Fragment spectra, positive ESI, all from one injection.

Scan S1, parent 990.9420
577.5179 : 54 C37H69O4+, 579.5320 : 3, 605.5503 : 34 C39H73O4+, 661.6131 : 2, 663.6293 : 4 C43H83O4+, 689.6437 : 40 C45H85O4+, 691.6577 : 66 C45H87O4+, 717.6742 : 54 C47H89O4+, 719.6902 : 8 C47H91O4+, 973.9172 : 3 C63H121O6+ loss of NH3, 987.7534 : 3, 990.9379 : 100 C63H124NO6+ (precursor)
Annotation: Lipid: TG 60:1 (C63H120O6, [M+NH4]+). Only the total of carbons and double bonds is known. It comes off at 11.9 min.

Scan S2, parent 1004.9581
577.5150 : 4, 591.5334 : 15 C38H71O4+, 605.5490 : 15 C39H73O4+, 619.5643 : 3 C40H75O4+, 675.6268 : 1 C44H83O4+, 677.6447 : 2 C44H85O4+, 689.6430 : 3 C45H85O4+, 691.6599 : 3 C45H87O4+, 703.6580 : 18 C46H87O4+, 705.6742 : 27 C46H89O4+, 717.6742 : 13 C47H89O4+, 719.6895 : 2 C47H91O4+, 731.6886 : 8 C48H91O4+, 1004.9550 : 100 C64H126NO6+ (precursor)
Annotation: triacylglycerol; TG 61:1; C64H122O6; [M+NH4]+. It comes off at 12.1 min.

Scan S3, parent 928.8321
603.5350 : 16 C39H71O4+, 604.5452 : 1, 605.5469 : 5, 627.5325 : 2 C41H71O4+, 629.5513 : 30 C41H73O4+, 631.5674 : 2 C41H75O4+, 655.5657 : 1 C43H75O4+, 734.5685 : 2, 911.8071 : 4 C59H107O6+ loss of NH3, 928.8314 : 100 C59H110NO6+ (precursor)
Annotation: triacylglycerol; TG 56:4; C59H106O6; [M+NH4]+. Sum composition; the individual chains are not resolved. It comes off at 13.8 min.

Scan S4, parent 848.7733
549.4887 : 40 C35H65O4+, 551.5079 : 3 C35H67O4+, 575.5050 : 26 C37H67O4+, 576.5062 : 1, 577.5186 : 29 C37H69O4+, 603.5343 : 8 C39H71O4+, 831.7497 : 2 C53H99O6+ loss of NH3, 848.7694 : 100 C53H102NO6+ (precursor)
Annotation: Level 3: TG 50:2 | C53H98O6 | [M+NH4]+. It comes off at 15.6 min.

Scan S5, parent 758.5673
184.0736 : 23 C5H15NO4P+, 281.0499 : 2, 341.0212 : 1, 429.0850 : 1, 503.1040 : 2, 758.5728 : 100 C42H81NO8P+ (precursor)
Annotation: phosphatidylcholine; PC 34:2; C42H80NO8P; [M+H]+. It comes off at 17.7 min.

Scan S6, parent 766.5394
339.2931 : 5, 467.3783 : 23 C31H49NO2+•, 493.4036 : 10, 493.4134 : 4, 549.4827 : 7, 577.5240 : 18, 625.5164 : 100
Annotation: [M+H]+ of PE 38:5, C43H76NO8P (rule-based lipid annotation). It comes off at 17.9 min.

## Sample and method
Sample origin: Homo sapiens
Method: positive mode QTOF
Material: cultured liver cells
Strain: Huh-7
Project: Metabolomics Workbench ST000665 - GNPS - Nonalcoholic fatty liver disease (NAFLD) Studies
